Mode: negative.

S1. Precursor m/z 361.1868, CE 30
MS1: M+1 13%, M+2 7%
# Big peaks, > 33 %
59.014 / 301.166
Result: The ion is C17H29O8-. (p = 0.94). RT = 3.0 min.
Peak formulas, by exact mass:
59.014 = C2H3O2-
301.166 = C15H25O6- (C2H4O2 lost)

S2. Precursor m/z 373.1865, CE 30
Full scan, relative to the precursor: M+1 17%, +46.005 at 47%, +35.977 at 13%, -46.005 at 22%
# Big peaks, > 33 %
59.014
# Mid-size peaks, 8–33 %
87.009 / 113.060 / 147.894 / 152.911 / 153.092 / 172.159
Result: The ion is C18H29O8-. (p = 0.98). RT = 3.0 min.
Peak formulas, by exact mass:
59.014 = C2H3O2-
87.009 = C3H3O3-
113.060 = C6H9O2-
153.092 = C9H13O2-

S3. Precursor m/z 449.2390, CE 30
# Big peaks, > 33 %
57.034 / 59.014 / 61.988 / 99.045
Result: The ion is C21H37O10-. Another ion of the same compound would help confirm this. (p = 0.91). RT = 3.0 min.
Peak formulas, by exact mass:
57.034 = C3H5O-
59.014 = C2H3O2-
99.045 = C5H7O2-

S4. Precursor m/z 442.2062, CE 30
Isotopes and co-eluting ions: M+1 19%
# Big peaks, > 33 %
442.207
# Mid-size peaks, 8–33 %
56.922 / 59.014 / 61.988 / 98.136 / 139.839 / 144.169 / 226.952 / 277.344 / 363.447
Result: No annotation. RT = 3.1 min

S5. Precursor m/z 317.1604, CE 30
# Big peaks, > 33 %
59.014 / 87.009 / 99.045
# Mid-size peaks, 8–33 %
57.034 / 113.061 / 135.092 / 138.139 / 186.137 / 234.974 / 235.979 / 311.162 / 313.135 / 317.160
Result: The ion is C15H25O7-. (p = 0.92). RT = 3.1 min.
Peak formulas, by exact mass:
57.034 = C3H5O-
59.014 = C2H3O2-
87.009 = C3H3O3-
99.045 = C5H7O2-
113.061 = C6H9O2-
317.160 = precursor

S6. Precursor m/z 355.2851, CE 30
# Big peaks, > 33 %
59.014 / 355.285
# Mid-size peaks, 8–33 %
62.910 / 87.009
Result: The ion is C21H39O4-. (p = 0.95). RT = 3.1 min.
Peak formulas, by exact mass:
59.014 = C2H3O2-
87.009 = C3H3O3-
355.285 = precursor

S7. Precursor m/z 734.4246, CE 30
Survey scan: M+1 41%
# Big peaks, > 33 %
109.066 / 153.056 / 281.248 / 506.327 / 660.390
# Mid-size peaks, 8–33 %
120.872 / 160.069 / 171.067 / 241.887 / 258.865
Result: The ion is C36H65NO12P-. (p = 0.97). RT = 3.2 min.
Peak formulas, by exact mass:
109.066 = C7H9O-
153.056 = C8H9O3-
171.067 = C8H11O4-
281.248 = C18H33O2-

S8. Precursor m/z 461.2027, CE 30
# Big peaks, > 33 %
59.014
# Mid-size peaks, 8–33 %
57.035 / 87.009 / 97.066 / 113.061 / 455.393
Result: The ion is C21H33O11-. (p = 0.99). RT = 3.2 min.
Peak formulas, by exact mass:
57.035 = C3H5O-
59.014 = C2H3O2-
87.009 = C3H3O3-
97.066 = C6H9O-
113.061 = C6H9O2-

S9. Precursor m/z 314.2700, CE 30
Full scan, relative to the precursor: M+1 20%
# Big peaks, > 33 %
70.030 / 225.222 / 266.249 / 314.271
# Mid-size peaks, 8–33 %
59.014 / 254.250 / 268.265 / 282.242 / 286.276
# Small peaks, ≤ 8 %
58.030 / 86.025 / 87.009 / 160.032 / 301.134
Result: The ion is C18H36NO3-. (p = 0.99). RT = 3.2 min.
Peak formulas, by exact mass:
58.030 = C2H4NO-
59.014 = C2H3O2-
70.030 = C3H4NO-
86.025 = C3H4NO2-
87.009 = C3H3O3-
225.222 = C15H29O- (C3H7NO2 lost)
266.249 = C17H32NO- (CH4O2 lost)
268.265 = C17H34NO- (CH2O2 lost)
286.276 = C17H36NO2- (CO lost)
314.271 = precursor

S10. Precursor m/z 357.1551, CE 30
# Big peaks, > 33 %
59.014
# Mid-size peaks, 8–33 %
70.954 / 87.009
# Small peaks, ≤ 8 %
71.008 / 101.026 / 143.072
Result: The ion is C17H25O8-. (p = 0.96). RT = 3.2 min.
Peak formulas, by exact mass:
59.014 = C2H3O2-
87.009 = C3H3O3-
143.072 = C7H11O3-

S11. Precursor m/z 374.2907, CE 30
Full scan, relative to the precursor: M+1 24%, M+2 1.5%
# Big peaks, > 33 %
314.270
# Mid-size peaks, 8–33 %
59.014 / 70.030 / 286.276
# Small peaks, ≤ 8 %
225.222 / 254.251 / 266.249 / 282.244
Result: The ion is C20H40NO5-. Likely class: Carboxylic acids and derivatives. (p = 1.00). RT = 3.2 min.
Peak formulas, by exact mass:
59.014 = C2H3O2-
70.030 = C3H4NO-
225.222 = C15H29O- (C5H11NO4 lost)
266.249 = C17H32NO- (C3H8O4 lost)
286.276 = C17H36NO2- (C3H4O3 lost)
314.270 = C18H36NO3- (C2H4O2 lost)

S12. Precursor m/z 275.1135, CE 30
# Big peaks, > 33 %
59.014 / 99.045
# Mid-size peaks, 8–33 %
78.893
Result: The ion is C12H19O7-. (p = 0.92). RT = 3.3 min.
Peak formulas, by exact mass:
59.014 = C2H3O2-
99.045 = C5H7O2- (C7H12O5 lost)

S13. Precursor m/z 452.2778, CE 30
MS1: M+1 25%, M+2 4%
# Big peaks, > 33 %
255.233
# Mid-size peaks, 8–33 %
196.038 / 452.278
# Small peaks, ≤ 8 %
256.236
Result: [M-H]- of LPE 16:0, C21H44NO7P (rule-based lipid annotation). RT = 3.3 min.
Peak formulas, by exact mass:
196.038 = C5H11NO5P-
255.233 = C16H31O2- (C5H12NO5P lost)
452.278 = precursor

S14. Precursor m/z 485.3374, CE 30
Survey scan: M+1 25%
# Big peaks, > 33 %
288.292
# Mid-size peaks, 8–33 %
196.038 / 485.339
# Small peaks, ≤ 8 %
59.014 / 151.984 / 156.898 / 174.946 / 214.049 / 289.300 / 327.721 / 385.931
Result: Not annotated. RT = 3.3 min

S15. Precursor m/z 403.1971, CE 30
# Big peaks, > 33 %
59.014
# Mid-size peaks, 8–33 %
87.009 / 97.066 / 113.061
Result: The ion is C19H31O9-. (p = 0.99). RT = 3.4 min.
Peak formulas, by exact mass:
59.014 = C2H3O2-
87.009 = C3H3O3-
97.066 = C6H9O-
113.061 = C6H9O2-

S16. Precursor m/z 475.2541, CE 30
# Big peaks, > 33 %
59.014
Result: The ion is C23H39O10-. (p = 0.93). RT = 3.4 min.
Peak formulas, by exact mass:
59.014 = C2H3O2-

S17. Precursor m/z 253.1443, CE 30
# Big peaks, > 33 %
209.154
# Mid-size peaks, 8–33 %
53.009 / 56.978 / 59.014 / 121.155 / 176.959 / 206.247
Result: Likely formula C14H22O4 ([M-H]-, ion C14H21O4-). (p = 0.95). RT = 3.4 min.
Peak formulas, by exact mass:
59.014 = C2H3O2- (C12H18O2 lost)
209.154 = C13H21O2- (CO2 lost)
Candidates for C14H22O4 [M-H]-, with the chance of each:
C=C1C(=O)OC(CCCCCCCC)C1C(=O)O: 29%
4-methyl-2-octyl-5-oxo-2H-furan-3-carboxylic acid, CCCCCCCCC1OC(=O)C(C)=C1C(=O)O: 5%
not listed: 66%

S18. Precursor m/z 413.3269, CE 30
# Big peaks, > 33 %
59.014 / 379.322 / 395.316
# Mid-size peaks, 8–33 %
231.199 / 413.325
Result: The ion is C24H45O5-. (p = 0.98). RT = 3.5 min.
Peak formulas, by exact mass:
59.014 = C2H3O2-
395.316 = C24H43O4- (H2O lost)
413.325 = precursor

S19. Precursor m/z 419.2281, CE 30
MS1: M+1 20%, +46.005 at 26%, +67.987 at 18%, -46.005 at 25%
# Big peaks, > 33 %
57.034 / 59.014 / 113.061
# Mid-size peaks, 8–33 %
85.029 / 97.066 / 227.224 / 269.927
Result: The ion is C20H35O9-. (p = 0.94). RT = 3.5 min.
Peak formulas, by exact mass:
57.034 = C3H5O-
59.014 = C2H3O2-
85.029 = C4H5O2-
97.066 = C6H9O-
113.061 = C6H9O2-

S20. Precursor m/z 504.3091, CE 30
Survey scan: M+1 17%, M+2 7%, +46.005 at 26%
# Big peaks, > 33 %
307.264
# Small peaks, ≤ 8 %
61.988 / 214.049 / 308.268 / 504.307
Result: [M-H]- of LPE 20:2, C25H48NO7P (rule-based lipid annotation). RT = 3.5 min.
Peak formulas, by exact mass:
307.264 = C20H35O2- (C5H12NO5P lost)
504.307 = precursor

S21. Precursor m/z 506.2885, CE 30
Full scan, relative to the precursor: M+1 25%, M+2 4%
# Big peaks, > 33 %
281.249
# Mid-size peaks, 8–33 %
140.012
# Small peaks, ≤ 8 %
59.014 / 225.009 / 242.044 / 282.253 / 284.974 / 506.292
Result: Likely formula C24H46NO8P ([M-H]-, ion C24H45NO8P-). Likely class: Glycerophospholipids. (p = 0.97). RT = 3.5 min.
Peak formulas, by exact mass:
140.012 = C2H7NO4P-
281.249 = C18H33O2-
506.292 = precursor
Candidates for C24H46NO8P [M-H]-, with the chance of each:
CCCCCCCCC=CCCCCCCCC(=O)OCC(COP(=O)(O)OCCN)OC=O (in silico): 15%
CCCCCCCCC=CCCCCCCCC(=O)OC(COC=O)COP(=O)(O)OCCN (in silico): 8%
not listed: 77%

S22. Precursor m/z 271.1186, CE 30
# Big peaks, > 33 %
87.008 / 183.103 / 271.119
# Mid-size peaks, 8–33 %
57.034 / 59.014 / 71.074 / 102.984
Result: The ion is C13H19O6-. (p = 0.98). RT = 3.5 min.
Peak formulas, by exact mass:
57.034 = C3H5O-
59.014 = C2H3O2-
87.008 = C3H3O3- (C10H16O3 lost)
183.103 = C10H15O3- (C3H4O3 lost)
271.119 = precursor

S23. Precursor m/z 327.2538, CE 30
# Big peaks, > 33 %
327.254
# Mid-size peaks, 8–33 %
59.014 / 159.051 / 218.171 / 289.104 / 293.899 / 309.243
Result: The ion is C19H35O4-. (p = 0.96). RT = 3.5 min.
Peak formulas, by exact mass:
59.014 = C2H3O2-
309.243 = C19H33O3- (H2O lost)
327.254 = precursor

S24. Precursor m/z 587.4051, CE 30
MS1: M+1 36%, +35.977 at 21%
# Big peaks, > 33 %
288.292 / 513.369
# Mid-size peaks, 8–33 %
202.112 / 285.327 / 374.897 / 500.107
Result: No confident match or formula. RT = 3.5 min

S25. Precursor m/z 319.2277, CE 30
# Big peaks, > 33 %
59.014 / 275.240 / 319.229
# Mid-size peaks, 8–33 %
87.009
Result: Likely formula C20H32O3 ([M-H]-, ion C20H31O3-). (p = 0.95). RT = 3.5 min.
Peak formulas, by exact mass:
59.014 = C2H3O2-
87.009 = C3H3O3-
319.229 = precursor

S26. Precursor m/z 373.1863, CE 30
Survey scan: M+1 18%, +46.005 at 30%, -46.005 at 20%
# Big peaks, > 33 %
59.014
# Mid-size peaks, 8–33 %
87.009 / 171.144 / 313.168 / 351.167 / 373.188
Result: The ion is C18H29O8-. (p = 0.93). RT = 3.6 min.
Peak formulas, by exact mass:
59.014 = C2H3O2-
87.009 = C3H3O3-
373.188 = precursor

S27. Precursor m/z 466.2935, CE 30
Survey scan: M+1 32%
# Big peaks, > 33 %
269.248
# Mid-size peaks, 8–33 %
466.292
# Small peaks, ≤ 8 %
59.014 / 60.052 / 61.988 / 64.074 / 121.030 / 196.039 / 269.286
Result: Level 3: LPE 17:0 | C22H46NO7P | [M-H]-. RT = 3.6 min.
Peak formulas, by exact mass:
59.014 = C2H3O2-
196.039 = C5H11NO5P-
269.248 = C17H33O2- (C5H12NO5P lost)
466.292 = precursor

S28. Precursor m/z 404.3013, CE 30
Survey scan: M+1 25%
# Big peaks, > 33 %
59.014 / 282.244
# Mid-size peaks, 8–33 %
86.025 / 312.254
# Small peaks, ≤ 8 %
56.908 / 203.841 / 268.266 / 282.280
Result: The ion is C21H42NO6-. Another ion of the same compound would help confirm this. (p = 0.97). RT = 3.6 min.
Peak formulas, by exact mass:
59.014 = C2H3O2-
86.025 = C3H4NO2-
282.244 = C17H32NO2- (C4H10O4 lost)
282.280 = C18H36NO- (C3H6O5 lost)
312.254 = C18H34NO3- (C3H8O3 lost)

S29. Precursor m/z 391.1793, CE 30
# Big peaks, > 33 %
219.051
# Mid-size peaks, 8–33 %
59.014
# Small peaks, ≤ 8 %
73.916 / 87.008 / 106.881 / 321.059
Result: Unassigned. RT = 3.6 min

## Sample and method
Sample origin: Caenorhabditis elegans
Acquired on: Thermo Orbitrap ID-X Tribrid
Medium: NGM plates with OP50, 51 mM NaCl
Genotype: osm-8(dr170) mutant
Method: negative mode lipidomics, C18
Material: whole worms (day 1 adults)
Time: day 1 adult
Run details: sample source: C.Elegans tissue
Dataset: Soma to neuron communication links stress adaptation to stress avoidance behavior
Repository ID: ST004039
